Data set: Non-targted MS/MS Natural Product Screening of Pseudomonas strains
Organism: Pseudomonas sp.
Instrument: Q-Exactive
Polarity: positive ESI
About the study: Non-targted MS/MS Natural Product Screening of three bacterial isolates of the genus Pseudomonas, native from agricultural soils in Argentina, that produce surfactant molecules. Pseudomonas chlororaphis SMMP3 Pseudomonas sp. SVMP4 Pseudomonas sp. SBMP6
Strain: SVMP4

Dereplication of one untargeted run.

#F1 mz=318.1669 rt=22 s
1) pico 84.0449 intens. 359
2) pico 86.0605 intens. 715 "C4H8NO+"
3) pico 86.0970 intens. 548 "C5H12N+"
4) pico 127.0868 intens. 9999 "C6H11N2O+"
5) pico 128.0708 intens. 367
6) pico 129.1022 intens. 573 "C6H13N2O+"
7) pico 132.0656 intens. 356
8) pico 141.1023 intens. 1311 "C7H13N2O+"
9) pico 155.0815 intens. 5585 "C7H11N2O2+"
10) pico 169.0967 intens. 992 "C8H13N2O2+"
11) pico 177.9926 intens. 624
12) pico 189.0869 intens. 489 "C7H13N2O4+"
13) pico 190.0907 intens. 594
14) pico 217.1183 intens. 403 "C9H17N2O4+"
15) pico 226.1183 intens. 867 "C10H16N3O3+ (C3H8O3 lost)"
16) pico 229.1185 intens. 471 "C10H17N2O4+ (C3H7NO2 lost)"
17) pico 243.1343 intens. 560 "C11H19N2O4+ (C2H5NO2 lost)"
18) pico 247.1290 intens. 1798 "C10H19N2O5+ (C3H5NO lost)"
19) pico 261.1444 intens. 1421 "C11H21N2O5+ (C2H3NO lost)"
20) pico 282.1447 intens. 1001 "C13H20N3O4+ (2 H2O lost)"
21) pico 300.1555 intens. 5024 "C13H22N3O5+ (H2O lost)"
22) pico 318.1665 intens. 2732 "C13H24N3O6+ (precursor)"
Interpretation: C13H24N3O6+; most likely C13H23N3O6 as [M+H]+. No structure assigned. Confidence 0.97.

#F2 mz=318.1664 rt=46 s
1) pico 76.9275 intens. 342
2) pico 76.9378 intens. 398
3) pico 76.9415 intens. 278
4) pico 127.0868 intens. 9999 "C6H11N2O+"
5) pico 128.0711 intens. 410 "C6H10NO2+"
6) pico 141.1024 intens. 967 "C7H13N2O+"
7) pico 155.0815 intens. 5395 "C7H11N2O2+"
8) pico 169.0977 intens. 634 "C8H13N2O2+"
9) pico 171.1140 intens. 265
10) pico 198.1246 intens. 280
11) pico 209.0584 intens. 265
12) pico 226.1196 intens. 677 "C10H16N3O3+ (C3H8O3 lost)"
13) pico 229.1192 intens. 449 "C10H17N2O4+ (C3H7NO2 lost)"
14) pico 243.1346 intens. 567 "C11H19N2O4+ (C2H5NO2 lost)"
15) pico 247.1286 intens. 1736 "C10H19N2O5+ (C3H5NO lost)"
16) pico 261.1440 intens. 1404 "C11H21N2O5+ (C2H3NO lost)"
17) pico 282.1446 intens. 1211 "C13H20N3O4+ (2 H2O lost)"
18) pico 300.1553 intens. 4213 "C13H22N3O5+ (H2O lost)"
19) pico 307.7070 intens. 439
20) pico 307.7477 intens. 547
21) pico 307.7767 intens. 378
22) pico 318.1657 intens. 2428 "C13H24N3O6+ (precursor)"
Interpretation: Ion formula C13H24N3O6+; adduct and structure open. Confidence 0.99.

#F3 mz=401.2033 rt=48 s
1) pico 127.0868 intens. 9999 "C6H11N2O+"
2) pico 155.0815 intens. 5737 "C7H11N2O2+"
3) pico 229.1190 intens. 498 "C10H17N2O4+"
4) pico 247.1288 intens. 1612 "C10H19N2O5+"
5) pico 252.1339 intens. 532 "C12H18N3O3+"
6) pico 309.1566 intens. 255
7) pico 344.1818 intens. 334
8) pico 365.1815 intens. 209
9) pico 383.1927 intens. 1161 "C17H27N4O6+ (H2O lost)"
10) pico 401.2036 intens. 1484 "C17H29N4O7+ (precursor)"
Interpretation: C17H29N4O7+; most likely C17H28N4O7 as [M+H]+. No structure assigned. Confidence 0.99.
Chance of each structure for C17H28N4O7 [M+H]+: NCC(=O)N1CCCC1C(=O)N1CCCC1C(=O)NCC(=O)OCC(O)CO (in silico) (12%) | none of these (88%)

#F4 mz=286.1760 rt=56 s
1) pico 116.0709 intens. 9999 "C5H10NO2+"
2) pico 143.1180 intens. 4318 "C7H15N2O+"
3) pico 164.9847 intens. 359
4) pico 171.1128 intens. 1261 "C8H15N2O2+"
5) pico 183.1493 intens. 403 "C10H19N2O+"
6) pico 187.1076 intens. 395
7) pico 286.1752 intens. 225 "C13H24N3O4+ (precursor)"
Interpretation: C13H24N3O4+; most likely C13H23N3O4 as [M+H]+. No structure assigned. Confidence 1.00.
Chance of each structure for C13H23N3O4 [M+H]+: Gly-Leu-Pro, CC(C)CC(NC(=O)CN)C(=O)N1CCCC1C(=O)O (14%) | Ala-Val-Pro, CC(N)C(=O)NC(C(=O)N1CCCC1C(=O)O)C(C)C (9%) | Gly-Ile-Pro, CCC(C)C(NC(=O)CN)C(=O)N1CCCC1C(=O)O (6%) | CC(C)CC(N)C(=O)NCC(=O)N1CCCC1C(=O)O (6%) | Val-Ala-Pro, CC(NC(=O)C(N)C(C)C)C(=O)N1CCCC1C(=O)O (3%) | none of these (62%)

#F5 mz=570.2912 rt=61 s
1) pico 86.0609 intens. 875 "C4H8NO+"
2) pico 115.0872 intens. 1265 "C5H11N2O+"
3) pico 127.0868 intens. 5478 "C6H11N2O+"
4) pico 141.1022 intens. 2346 "C7H13N2O+"
5) pico 155.0815 intens. 5649 "C7H11N2O2+"
6) pico 159.0766 intens. 757 "C6H11N2O3+"
7) pico 169.0973 intens. 2044 "C8H13N2O2+"
8) pico 187.1078 intens. 8691 "C8H15N2O3+"
9) pico 226.1183 intens. 2578 "C10H16N3O3+"
10) pico 238.1185 intens. 1400 "C11H16N3O3+"
11) pico 244.1288 intens. 4387 "C10H18N3O4+"
12) pico 256.1300 intens. 3413
13) pico 262.1480 intens. 635
14) pico 299.1721 intens. 1255 "C13H23N4O4+"
15) pico 309.1555 intens. 1356
16) pico 325.1516 intens. 1098 "C14H21N4O5+"
17) pico 327.1664 intens. 2317 "C14H23N4O5+"
18) pico 366.1772 intens. 7109
19) pico 384.1876 intens. 3486 "C16H26N5O6+"
20) pico 412.2183 intens. 4470
21) pico 552.2795 intens. 1061 "C24H38N7O8+ (H2O lost)"
22) pico 570.2899 intens. 9999 "C24H40N7O9+ (precursor)"
Interpretation: C24H40N7O9+; most likely C24H39N7O9 as [M+H]+. No structure assigned. Confidence 0.96.

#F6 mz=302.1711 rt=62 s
1) pico 86.0605 intens. 1483 "C4H8NO+"
2) pico 86.0969 intens. 1926 "C5H12N+"
3) pico 132.0655 intens. 9999 "C5H10NO3+"
4) pico 143.1178 intens. 3994 "C7H15N2O+"
5) pico 171.1127 intens. 655 "C8H15N2O2+"
Interpretation: C13H24N3O5+; most likely C13H23N3O5 as [M+H]+. No structure assigned. Confidence 1.00.
Chance of each structure for C13H23N3O5 [M+H]+: CC(C)CC(NC(=O)CN)C(=O)N1CC(O)CC1C(=O)O (27%) | CCC(C)C(NC(=O)CN)C(=O)N1CC(O)CC1C(=O)O (in silico) (6%) | none of these (67%)

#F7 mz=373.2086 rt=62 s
1) pico 86.0607 intens. 479 "C4H8NO+"
2) pico 86.0970 intens. 1809 "C5H12N+"
3) pico 127.0868 intens. 2135 "C6H11N2O+"
4) pico 132.0655 intens. 242
5) pico 143.1180 intens. 257
6) pico 155.0816 intens. 2324 "C7H11N2O2+"
7) pico 171.0764 intens. 229
8) pico 171.1131 intens. 327
9) pico 185.0924 intens. 414 "C8H13N2O3+"
10) pico 203.1027 intens. 9999 "C8H15N2O4+"
11) pico 215.1392 intens. 767 "C10H19N2O3+"
12) pico 242.1134 intens. 1106 "C10H16N3O4+"
13) pico 260.1243 intens. 3037 "C10H18N3O5+"
14) pico 268.1655 intens. 252
15) pico 355.1978 intens. 313
16) pico 373.2087 intens. 1178 "C16H29N4O6+ (precursor)"
Interpretation: C16H29N4O6+; most likely C16H28N4O6 as [M+H]+. No structure assigned. Likely class: Polypeptides. Confidence 0.99.
Chance of each structure for C16H28N4O6 [M+H]+: CCC(C)C(N)C(=O)NCC(=O)N1CCCC1C(=O)NC(CO)C(=O)O (in silico) (8%) | CC(C)CC(N)C(=O)NCC(=O)N1CCCC1C(=O)NC(CO)C(=O)O (in silico) (8%) | none of these (84%)

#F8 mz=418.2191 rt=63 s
1) pico 84.0450 intens. 2368 "C4H6NO+"
2) pico 86.0970 intens. 2588 "C5H12N+"
3) pico 116.0708 intens. 7865 "C5H10NO2+"
4) pico 118.0865 intens. 4565 "C5H12NO2+"
5) pico 130.0499 intens. 2073 "C5H8NO3+"
6) pico 158.0812 intens. 3227 "C7H12NO3+"
7) pico 159.0651 intens. 5161 "C7H11O4+"
8) pico 169.1336 intens. 2279 "C9H17N2O+"
9) pico 181.0974 intens. 4206 "C9H13N2O2+"
10) pico 183.1129 intens. 6894 "C9H15N2O2+"
11) pico 190.1076 intens. 2062 "C8H16NO4+"
12) pico 204.0867 intens. 4982 "C8H14NO5+"
13) pico 209.0919 intens. 3484 "C10H13N2O3+"
14) pico 227.1031 intens. 2289 "C10H15N2O4+"
15) pico 229.1183 intens. 4309 "C10H17N2O4+"
16) pico 257.1490 intens. 4809 "C12H21N2O4+"
17) pico 273.1445 intens. 7568 "C12H21N2O5+"
18) pico 275.1600 intens. 4306 "C12H23N2O5+"
19) pico 301.1386 intens. 5463
20) pico 303.1546 intens. 9999 "C13H23N2O6+"
21) pico 400.2065 intens. 3154
22) pico 418.2197 intens. 6762 "C18H32N3O8+ (precursor)"
Interpretation: C18H32N3O8+; most likely C18H31N3O8 as [M+H]+. No structure assigned. Confidence 0.97.
Chance of each structure for C18H31N3O8 [M+H]+: CC(C)C(NC(=O)C(N)CCC(=O)OCC(O)CO)C(=O)N1CCCC1C(=O)O (in silico) (18%) | none of these (82%)

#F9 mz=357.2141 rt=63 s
1) pico 76.9334 intens. 273
2) pico 84.0452 intens. 494 "C4H6NO+"
3) pico 84.0817 intens. 373
4) pico 86.0609 intens. 293
5) pico 86.0971 intens. 2414 "C5H12N+"
6) pico 87.1005 intens. 252
7) pico 101.0719 intens. 371
8) pico 129.1025 intens. 464 "C6H13N2O+"
9) pico 130.0500 intens. 1197 "C5H8NO3+"
10) pico 141.1020 intens. 330
11) pico 144.0660 intens. 644 "C6H10NO3+"
12) pico 147.0764 intens. 4255 "C5H11N2O3+"
13) pico 161.0921 intens. 1125 "C6H13N2O3+"
14) pico 183.1495 intens. 1750 "C10H19N2O+"
15) pico 211.1440 intens. 1532 "C11H19N2O2+"
16) pico 226.1194 intens. 336
17) pico 227.1033 intens. 884 "C10H15N2O4+"
18) pico 244.1292 intens. 9999 "C10H18N3O4+"
19) pico 258.1446 intens. 2344 "C11H20N3O4+ (C5H9NO lost)"
20) pico 307.7290 intens. 400
21) pico 307.7570 intens. 268
22) pico 357.2140 intens. 3405 "C16H29N4O5+ (precursor)"
Interpretation: C16H29N4O5+; most likely C16H28N4O5 as [M+H]+. No structure assigned. Confidence 0.95.
Chance of each structure for C16H28N4O5 [M+H]+: Ile-Pro-Gln, CCC(C)C(N)C(=O)N1CCCC1C(=O)NC(CCC(N)=O)C(=O)O (12%) | Leu-Pro-Gln, CC(C)CC(N)C(=O)N1CCCC1C(=O)NC(CCC(N)=O)C(=O)O (12%) | none of these (76%)

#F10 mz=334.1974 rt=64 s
1) pico 86.0606 intens. 258
2) pico 86.0970 intens. 4467 "C5H12N+"
3) pico 98.0606 intens. 583 "C5H8NO+"
4) pico 103.0394 intens. 1345 "C4H7O3+"
5) pico 110.0717 intens. 251
6) pico 116.0710 intens. 231
7) pico 127.0393 intens. 511 "C6H7O3+"
8) pico 127.0871 intens. 603 "C6H11N2O+"
9) pico 143.1180 intens. 9999 "C7H15N2O+"
10) pico 146.0812 intens. 3813 "C6H12NO3+"
11) pico 155.0820 intens. 213
12) pico 164.0920 intens. 3027 "C6H14NO4+"
13) pico 171.1130 intens. 2131 "C8H15N2O2+"
14) pico 201.1238 intens. 345
15) pico 242.1498 intens. 356
16) pico 259.1655 intens. 203
17) pico 271.1295 intens. 1156 "C12H19N2O5+ (C2H9NO lost)"
18) pico 298.1763 intens. 615 "C14H24N3O4+ (2 H2O lost)"
19) pico 316.1866 intens. 2197 "C14H26N3O5+ (H2O lost)"
Interpretation: C14H28N3O6+; most likely C14H27N3O6 as [M+H]+. No structure assigned. Likely class: Carboxylic acids and derivatives. Confidence 0.98.

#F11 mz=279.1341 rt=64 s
1) pico 91.0547 intens. 585 "C7H7+ benzyl/tropylium"
2) pico 114.0552 intens. 419 "C5H8NO2+"
3) pico 116.0708 intens. 9999 "C5H10NO2+"
4) pico 119.0493 intens. 638 "C8H7O+"
5) pico 136.0757 intens. 9911 "C8H10NO+ tyrosine immonium"
6) pico 147.0440 intens. 414 "C9H7O2+"
7) pico 262.1071 intens. 439 "C14H16NO4+ (NH3 lost)"
8) pico 279.1337 intens. 2213 "C14H19N2O4+ (precursor)"
Interpretation: Level 2: tyrosyl-proline | C14H18N2O4 | [M+H]+ | NC(Cc1ccc(O)cc1)C(=O)N1CCCC1C(=O)O No standard was run, so an isomer is possible.

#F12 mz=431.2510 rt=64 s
1) pico 84.0450 intens. 1283 "C4H6NO+"
2) pico 86.0605 intens. 301
3) pico 86.0970 intens. 1359 "C5H12N+"
4) pico 98.0605 intens. 367
5) pico 101.0714 intens. 1587 "C4H9N2O+"
6) pico 115.0862 intens. 277
7) pico 126.0545 intens. 215
8) pico 183.1492 intens. 2369 "C10H19N2O+"
9) pico 186.0759 intens. 838 "C8H12NO4+"
10) pico 189.0862 intens. 316
11) pico 190.0890 intens. 236
12) pico 203.1025 intens. 1560 "C8H15N2O4+"
13) pico 204.0866 intens. 2372 "C8H14NO5+"
14) pico 209.0919 intens. 1373 "C10H13N2O3+"
15) pico 211.1440 intens. 2103 "C11H19N2O2+"
16) pico 221.1131 intens. 5966 "C8H17N2O5+"
17) pico 226.1186 intens. 1560 "C10H16N3O3+"
18) pico 300.1549 intens. 1203 "C13H22N3O5+"
19) pico 301.1385 intens. 919
20) pico 318.1659 intens. 9999 "C13H24N3O6+"
21) pico 413.2396 intens. 507 "C19H33N4O6+ (H2O lost)"
22) pico 431.2502 intens. 5009 "C19H35N4O7+ (precursor)"
Interpretation: C19H35N4O7+; most likely C19H34N4O7 as [M+H]+. No structure assigned. Likely class: Carboxylic acids and derivatives. Confidence 0.93.

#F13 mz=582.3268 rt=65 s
1) pico 84.0450 intens. 529 "C4H6NO+"
2) pico 84.0814 intens. 2829 "C5H10N+"
3) pico 127.0873 intens. 270
4) pico 129.0663 intens. 479 "C5H9N2O2+"
5) pico 129.1024 intens. 9999 "C6H13N2O+"
6) pico 155.0822 intens. 304
7) pico 215.1392 intens. 2291 "C10H19N2O3+"
8) pico 240.0988 intens. 262
9) pico 240.1341 intens. 873 "C11H18N3O3+"
10) pico 343.2349 intens. 238
11) pico 368.1944 intens. 313
12) pico 465.2486 intens. 267
13) pico 582.3266 intens. 4379 "C26H44N7O8+ (precursor)"
Interpretation: C26H44N7O8+; most likely C26H43N7O8 as [M+H]+. No structure assigned. Confidence 0.97.

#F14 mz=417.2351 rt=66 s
1) pico 86.0605 intens. 480 "C4H8NO+"
2) pico 86.0970 intens. 3523 "C5H12N+"
3) pico 127.0867 intens. 7826 "C6H11N2O+"
4) pico 132.0656 intens. 316
5) pico 143.1178 intens. 809 "C7H15N2O+"
6) pico 155.0814 intens. 9999 "C7H11N2O2+"
7) pico 183.1491 intens. 850 "C10H19N2O+"
8) pico 190.1073 intens. 327
9) pico 211.1431 intens. 273
10) pico 240.1703 intens. 1468 "C12H22N3O2+"
11) pico 245.1503 intens. 452 "C11H21N2O4+"
12) pico 247.1286 intens. 282
13) pico 250.1537 intens. 252
14) pico 261.1443 intens. 287
15) pico 268.1652 intens. 1764 "C13H22N3O3+"
16) pico 331.6577 intens. 338
17) pico 332.1692 intens. 1144 "C13H24N4O6+•"
18) pico 332.6680 intens. 242
19) pico 360.2102 intens. 245
20) pico 381.2138 intens. 462 "C18H29N4O5+ (2 H2O lost)"
21) pico 399.2238 intens. 1279 "C18H31N4O6+ (H2O lost)"
22) pico 417.2352 intens. 1539 "C18H33N4O7+ (precursor)"
Interpretation: C18H33N4O7+; most likely C18H32N4O7 as [M+H]+. No structure assigned. Likely class: Polypeptides. Confidence 0.97.

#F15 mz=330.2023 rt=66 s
1) pico 86.0970 intens. 2671 "C5H12N+"
2) pico 98.0605 intens. 206
3) pico 116.0709 intens. 1428 "C5H10NO2+"
4) pico 120.0656 intens. 206
5) pico 177.1025 intens. 235
6) pico 183.1494 intens. 1126 "C10H19N2O+"
7) pico 187.1075 intens. 271
8) pico 187.1446 intens. 324
9) pico 199.1077 intens. 526 "C9H15N2O3+"
10) pico 211.1440 intens. 1248 "C11H19N2O2+"
11) pico 215.1387 intens. 280
12) pico 217.1183 intens. 9999 "C9H17N2O4+"
13) pico 243.1335 intens. 215
14) pico 312.1919 intens. 499 "C15H26N3O4+ (H2O lost)"
15) pico 330.2023 intens. 1672 "C15H28N3O5+ (precursor)"
Interpretation: C15H28N3O5+; most likely C15H27N3O5 as [M+H]+. No structure assigned. Likely class: Carboxylic acids and derivatives. Confidence 0.99.
Chance of each structure for C15H27N3O5 [M+H]+: Ile-Pro-Thr, CCC(C)C(N)C(=O)N1CCCC1C(=O)NC(C(=O)O)C(C)O (30%) | Leu-Pro-Thr, CC(C)CC(N)C(=O)N1CCCC1C(=O)NC(C(=O)O)C(C)O (17%) | none of these (53%)

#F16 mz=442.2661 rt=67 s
1) pico 86.0970 intens. 1125 "C5H12N+"
2) pico 133.0609 intens. 881 "C4H9N2O3+"
3) pico 185.1649 intens. 793 "C10H21N2O+"
4) pico 213.0870 intens. 1276 "C9H13N2O4+"
5) pico 213.1596 intens. 252
6) pico 230.1136 intens. 9999 "C9H16N3O4+"
Interpretation: C20H36N5O6+; most likely C20H35N5O6 as [M+H]+. No structure assigned. Confidence 0.98.
Chance of each structure for C20H35N5O6 [M+H]+: CCC(C)C(N)C(=O)NC(C(=O)N1CCCC1C(=O)NC(CC(N)=O)C(=O)O)C(C)C (in silico) (10%) | CC(C)CC(N)C(=O)NC(C(=O)N1CCCC1C(=O)NC(CC(N)=O)C(=O)O)C(C)C (in silico) (7%) | none of these (83%)

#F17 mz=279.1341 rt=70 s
1) pico 91.0547 intens. 590 "C7H7+ benzyl/tropylium"
2) pico 114.0552 intens. 417 "C5H8NO2+"
3) pico 116.0708 intens. 9999 "C5H10NO2+"
4) pico 119.0493 intens. 646 "C8H7O+"
5) pico 120.0810 intens. 521
6) pico 132.0656 intens. 625
7) pico 136.0757 intens. 9838 "C8H10NO+ tyrosine immonium"
8) pico 147.0439 intens. 433 "C9H7O2+"
9) pico 262.1071 intens. 462 "C14H16NO4+ (NH3 lost)"
10) pico 279.1337 intens. 2324 "C14H19N2O4+ (precursor)"
Interpretation: Level 2: tyrosyl-proline | C14H18N2O4 | [M+H]+ | NC(Cc1ccc(O)cc1)C(=O)N1CCCC1C(=O)O

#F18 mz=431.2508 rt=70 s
1) pico 84.0448 intens. 1557 "C4H6NO+"
2) pico 86.0606 intens. 991 "C4H8NO+"
3) pico 86.0970 intens. 2398 "C5H12N+"
4) pico 101.0713 intens. 1467 "C4H9N2O+"
5) pico 127.0869 intens. 1279 "C6H11N2O+"
6) pico 128.0903 intens. 626
7) pico 155.0814 intens. 1255 "C7H11N2O2+"
8) pico 156.0853 intens. 948
9) pico 183.1491 intens. 2352 "C10H19N2O+"
10) pico 186.0765 intens. 873 "C8H12NO4+"
11) pico 189.0870 intens. 2025 "C7H13N2O4+"
12) pico 190.0909 intens. 1148
13) pico 203.1030 intens. 1028 "C8H15N2O4+"
14) pico 204.0867 intens. 1948 "C8H14NO5+"
15) pico 209.0918 intens. 1254 "C10H13N2O3+"
16) pico 211.1445 intens. 1799 "C11H19N2O2+"
17) pico 221.1132 intens. 5707 "C8H17N2O5+"
18) pico 226.1187 intens. 1241 "C10H16N3O3+"
19) pico 300.1549 intens. 815 "C13H22N3O5+"
20) pico 301.1382 intens. 1128
21) pico 318.1658 intens. 9999 "C13H24N3O6+"
22) pico 431.2515 intens. 4628 "C19H35N4O7+ (precursor)"
Interpretation: C19H35N4O7+; most likely C19H34N4O7 as [M+H]+. No structure assigned. Confidence 0.92.

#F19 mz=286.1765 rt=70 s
1) pico 86.0970 intens. 1108 "C5H12N+"
2) pico 116.0709 intens. 1903 "C5H10NO2+"
3) pico 127.0867 intens. 9999 "C6H11N2O+"
4) pico 128.0707 intens. 336
5) pico 143.1180 intens. 591 "C7H15N2O+"
6) pico 155.0815 intens. 6269 "C7H11N2O2+"
7) pico 164.9847 intens. 407
8) pico 171.1125 intens. 219
9) pico 173.0920 intens. 804 "C7H13N2O3+"
10) pico 183.1494 intens. 214
11) pico 229.1547 intens. 2491 "C11H21N2O3+ (C2H3NO lost)"
12) pico 240.1707 intens. 311
13) pico 244.9459 intens. 208
14) pico 269.1500 intens. 399
15) pico 286.1754 intens. 1479 "C13H24N3O4+ (precursor)"
Interpretation: C13H24N3O4+; most likely C13H23N3O4 as [M+H]+. No structure assigned. Likely class: Polypeptides. Confidence 1.00.
Chance of each structure for C13H23N3O4 [M+H]+: Gly-Pro-Ile, CCC(C)C(NC(=O)C1CCCN1C(=O)CN)C(=O)O (20%) | Gly-Pro-Leu, CC(C)CC(NC(=O)C1CCCN1C(=O)CN)C(=O)O (17%) | none of these (63%)

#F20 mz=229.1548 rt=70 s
1) pico 86.0969 intens. 4606 "C5H12N+"
2) pico 116.0708 intens. 9999 "C5H10NO2+"
3) pico 229.1545 intens. 1615 "C11H21N2O3+ (precursor)"
Interpretation: C11H21N2O3+; most likely C11H20N2O3 as [M+H]+. No structure assigned. Likely class: Carboxylic acids and derivatives. Confidence 0.99.
Chance of each structure for C11H20N2O3 [M+H]+: H-Ile-Pro-OH, CCC(C)C(N)C(=O)N1CCCC1C(=O)O (29%) | Leucylproline, CC(C)CC(N)C(=O)N1CCCC1C(=O)O (17%) | none of these (54%)

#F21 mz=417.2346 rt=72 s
1) pico 86.0970 intens. 3554 "C5H12N+"
2) pico 127.0868 intens. 7690 "C6H11N2O+"
3) pico 132.0656 intens. 361
4) pico 143.1181 intens. 245
5) pico 155.0816 intens. 9999 "C7H11N2O2+"
6) pico 183.1489 intens. 770 "C10H19N2O+"
7) pico 240.1705 intens. 1659 "C12H22N3O2+"
8) pico 245.1504 intens. 500 "C11H21N2O4+"
9) pico 250.1547 intens. 235
10) pico 263.1601 intens. 251
11) pico 268.1655 intens. 2069 "C13H22N3O3+"
12) pico 325.1869 intens. 236
13) pico 332.1698 intens. 297
14) pico 360.2115 intens. 211
15) pico 381.2126 intens. 554 "C18H29N4O5+ (2 H2O lost)"
16) pico 399.2236 intens. 1673 "C18H31N4O6+ (H2O lost)"
17) pico 417.2346 intens. 1395 "C18H33N4O7+ (precursor)"
Interpretation: C18H33N4O7+; most likely C18H32N4O7 as [M+H]+. No structure assigned. Confidence 0.97.

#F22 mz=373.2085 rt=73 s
1) pico 84.0814 intens. 279
2) pico 86.0607 intens. 2110 "C4H8NO+"
3) pico 86.0970 intens. 9999 "C5H12N+"
4) pico 102.0555 intens. 235
5) pico 116.0712 intens. 258
6) pico 120.0656 intens. 479 "C4H10NO3+"
7) pico 127.0865 intens. 786 "C6H11N2O+"
8) pico 129.0660 intens. 499 "C5H9N2O2+"
9) pico 129.1027 intens. 247
10) pico 132.0657 intens. 7831 "C5H10NO3+"
11) pico 148.0607 intens. 477 "C5H10NO4+"
12) pico 155.0817 intens. 553 "C7H11N2O2+"
13) pico 181.0973 intens. 724 "C9H13N2O2+"
14) pico 197.1284 intens. 366
15) pico 203.1028 intens. 2344 "C8H15N2O4+"
16) pico 209.0923 intens. 581 "C10H13N2O3+"
17) pico 214.1552 intens. 236
18) pico 242.1510 intens. 888 "C11H20N3O3+"
19) pico 245.1495 intens. 532 "C11H21N2O4+"
20) pico 307.6968 intens. 317
21) pico 307.7260 intens. 392
22) pico 307.7561 intens. 238
Interpretation: C16H29N4O6+; most likely C16H28N4O6 as [M+H]+. No structure assigned. Confidence 0.96.
Chance of each structure for C16H28N4O6 [M+H]+: CC(C)CC(NC(=O)CNC(=O)C(C)N)C(=O)N1CC(O)CC1C(=O)O (in silico) (18%) | none of these (82%)

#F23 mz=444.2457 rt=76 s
1) pico 86.0970 intens. 2988 "C5H12N+"
2) pico 106.0501 intens. 264
3) pico 127.0868 intens. 6493 "C6H11N2O+"
4) pico 130.0502 intens. 648 "C5H8NO3+"
5) pico 147.0764 intens. 3261 "C5H11N2O3+"
6) pico 155.0815 intens. 6762 "C7H11N2O2+"
7) pico 157.1336 intens. 3618 "C8H17N2O+"
8) pico 173.0557 intens. 716 "C6H9N2O4+"
9) pico 173.1285 intens. 1004 "C8H17N2O2+"
10) pico 181.0972 intens. 604 "C9H13N2O2+"
11) pico 185.0925 intens. 457 "C8H13N2O3+"
12) pico 185.1285 intens. 1202 "C9H17N2O2+"
13) pico 203.1026 intens. 7348 "C8H15N2O4+"
14) pico 227.1028 intens. 877 "C10H15N2O4+"
15) pico 242.1135 intens. 3606 "C10H16N3O4+"
16) pico 242.1485 intens. 368
17) pico 243.0976 intens. 348
18) pico 244.1292 intens. 9999 "C10H18N3O4+"
19) pico 260.1241 intens. 9652 "C10H18N3O5+"
20) pico 383.1927 intens. 936 "C17H27N4O6+ (C2H7NO lost)"
21) pico 426.2339 intens. 682
22) pico 444.2451 intens. 1499 "C19H34N5O7+ (precursor)"
Interpretation: C19H34N5O7+; most likely C19H33N5O7 as [M+H]+. No structure assigned. Confidence 0.97.

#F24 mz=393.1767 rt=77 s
1) pico 86.0606 intens. 3554 "C4H8NO+"
2) pico 120.0811 intens. 1560 "C8H10N+"
3) pico 177.1023 intens. 1322 "C10H13N2O+"
4) pico 189.0871 intens. 9999 "C7H13N2O4+"
Interpretation: C18H25N4O6+; most likely C18H24N4O6 as [M+H]+. No structure assigned. Confidence 1.00.
Chance of each structure for C18H24N4O6 [M+H]+: NC(Cc1ccccc1)C(=O)NCC(=O)N1CC(O)CC1C(=O)NCC(=O)O (in silico) (19%) | NCC(=O)NC(Cc1ccccc1)C(=O)N1CC(O)CC1C(=O)NCC(=O)O (in silico) (3%) | none of these (78%)

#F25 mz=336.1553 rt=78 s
1) pico 86.0606 intens. 1763 "C4H8NO+"
2) pico 116.0709 intens. 1863 "C5H10NO2+"
3) pico 120.0811 intens. 4040 "C8H10N+"
4) pico 132.0657 intens. 9999 "C5H10NO3+"
5) pico 136.0758 intens. 773 "C8H10NO+"
6) pico 177.1023 intens. 4025 "C10H13N2O+"
7) pico 193.0970 intens. 673 "C10H13N2O2+"
8) pico 205.0971 intens. 453 "C11H13N2O2+"
Interpretation: C16H22N3O5+; most likely C16H21N3O5 as [M+H]+. No structure assigned. Confidence 0.99.
Chance of each structure for C16H21N3O5 [M+H]+: NCC(=O)NC(Cc1ccccc1)C(=O)N1CC(O)CC1C(=O)O (in silico) (13%) | NC(Cc1ccccc1)C(=O)NCC(=O)N1CC(O)CC1C(=O)O (in silico) (8%) | none of these (79%)
